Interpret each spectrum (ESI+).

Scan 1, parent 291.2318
57.0696[7] (C4H9+)
85.0646[5] (C5H9O+)
95.0486[2]
109.1011[2]
161.0960[4]
179.1065[100] (C11H15O2+)
198.2516[1]
199.1094[1]
235.1685[14] (C15H23O2+ (C4H8 lost))
249.1626[1]
249.1828[4]
263.1419[2]
267.0201[1]
291.2325[18] (C19H31O2+ (precursor))
Result: Ion formula C19H31O2+; adduct and structure open. RT 20.3 min.

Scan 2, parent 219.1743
121.1005[1] (C9H13+ (C6H10O lost))
131.0849[1] (C10H11+ (C5H12O lost))
145.1002[1] (C11H13+ (C4H10O lost))
159.1159[1] (C12H15+ (C3H8O lost))
163.1104[1] (C11H15O+ (C4H8 lost))
173.0949[1]
173.1193[1]
173.1318[1] (C13H17+ (C2H6O lost))
177.0896[1]
187.0866[3]
191.0843[1]
203.1430[10] (C14H19O+ (CH4 lost))
204.0906[2]
219.1742[100] (C15H23O+ (precursor))
Result: Ion formula C15H23O+; adduct and structure open. RT 20.7 min.
Structure candidates for C15H22O [M+H]+, most likely first: Cedrenone, CC1=CC(=O)C23CC1C(C)(C)C2CCC3C: 0.13 | C=C(C)C1C2CC(C)(C2=O)C2CCC(C)C12: 0.09 | something else: 0.78

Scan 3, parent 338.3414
69.0697[62] (C5H9+)
81.0696[45] (C6H9+)
83.0853[85] (C6H11+)
95.0853[57] (C7H11+)
97.1010[100] (C7H13+)
100.0754[43] (C5H10NO+)
109.1011[44] (C8H13+)
111.1166[52] (C8H15+)
114.0912[52] (C6H12NO+)
121.1011[49] (C9H13+)
135.1167[65] (C10H15+)
149.1323[56] (C11H17+)
303.3047[50] (C22H39+ (H2O + NH3 lost))
338.3414[62] (C22H44NO+ (precursor))
Result: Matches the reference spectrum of FA 22:1 amide: C22H43NO, ion [M+H]+. (fatty acid amide). RT 21.3 min.

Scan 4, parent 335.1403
251.0466[100] (C12H12O4P+ (C6H12 lost))
269.0564[1]
293.0932[14] (C15H18O4P+ (C3H6 lost))
335.1392[4] (C18H24O4P+ (precursor))
Result: C18H24O4P+; most likely C18H23O4P as [M+H]+. No structure assigned. Class: Organic phosphoric acids and derivatives. RT 21.4 min.
Structure candidates for C18H23O4P [M+H]+, most likely first: bis(2-propan-2-ylphenyl) hydrogen phosphate, CC(C)c1ccccc1OP(=O)(O)Oc1ccccc1C(C)C: 0.06 | bis(4-propan-2-ylphenyl) hydrogen phosphate, CC(C)c1ccc(OP(=O)(O)Oc2ccc(C(C)C)cc2)cc1: 0.06 | bis(3-propan-2-ylphenyl) hydrogen phosphate, CC(C)c1cccc(OP(=O)(O)Oc2cccc(C(C)C)c2)c1: 0.06 | something else: 0.82

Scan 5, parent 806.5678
86.0961[11] (C5H12N+)
98.9837[2]
104.1065[1]
124.9995[10] (C2H6O4P+)
184.0732[100] (C5H15NO4P+)
614.7097[1]
Result: Fragments are those of a phosphatidylcholine. Mass fits PC 38:6, C46H80NO8P, as [M+H]+. RT 21.5 min.

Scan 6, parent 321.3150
69.0696[36] (C5H9+)
81.0696[33] (C6H9+)
83.0853[48] (C6H11+)
95.0853[51] (C7H11+)
97.1009[61] (C7H13+)
109.1010[39] (C8H13+)
111.1166[32] (C8H15+)
121.1010[23] (C9H13+)
123.1167[26] (C9H15+)
135.1169[28] (C10H15+)
149.1322[20] (C11H17+)
163.1479[13] (C12H19+)
303.3044[33] (C22H39+ (H2O lost))
321.3146[100] (C22H41O+ (precursor))
Result: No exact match. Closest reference: FA 18:1 ([M+H-H2O]+ 265.2526), shifted by +56.0626 (+C4H8). That gives C22H41O+. Suggests C4H8 more (longer chain). RT 22.2 min.

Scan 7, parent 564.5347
83.0848[1]
95.0847[1]
135.1156[1]
266.2839[20] (C18H36N+)
278.2839[100] (C19H36N+)
296.2944[12] (C19H38NO+)
Result: C36H70NO3+; most likely C36H69NO3 as [M+H]+. No structure assigned. Class: Sphingolipids. RT 24.6 min.

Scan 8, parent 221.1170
133.1006[9] (C10H13+ (C3H4O3 lost))
137.0594[12] (C8H9O2+ (C5H8O lost))
147.1162[6] (C11H15+ (C2H2O3 lost))
149.0227[6] (C8H5O3+ (C5H12 lost))
161.0592[6] (C10H9O2+ (C3H8O lost))
161.0960[17] (C11H13O+ (C2H4O2 lost))
165.0543[79] (C9H9O3+ (C4H8 lost))
175.0754[8] (C11H11O2+ (C2H6O lost))
175.1116[15] (C12H15O+ (CH2O2 lost))
179.1063[74] (C11H15O2+ (C2H2O lost))
193.0998[6]
193.1213[8] (C12H17O2+ (CO lost))
203.1050[13]
221.1163[100] (C13H17O3+ (precursor))
Result: Ion formula C13H17O3+; adduct and structure open. RT 25.1 min.

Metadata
Source given for the study: environmental samples
Acquired on: Q Exactive
Preparation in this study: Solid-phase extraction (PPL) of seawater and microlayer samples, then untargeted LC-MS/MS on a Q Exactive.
Setting: seaspray mesocosm
Material: dissolved organic matter
Extract: solid-phase extraction (PPL)
Title: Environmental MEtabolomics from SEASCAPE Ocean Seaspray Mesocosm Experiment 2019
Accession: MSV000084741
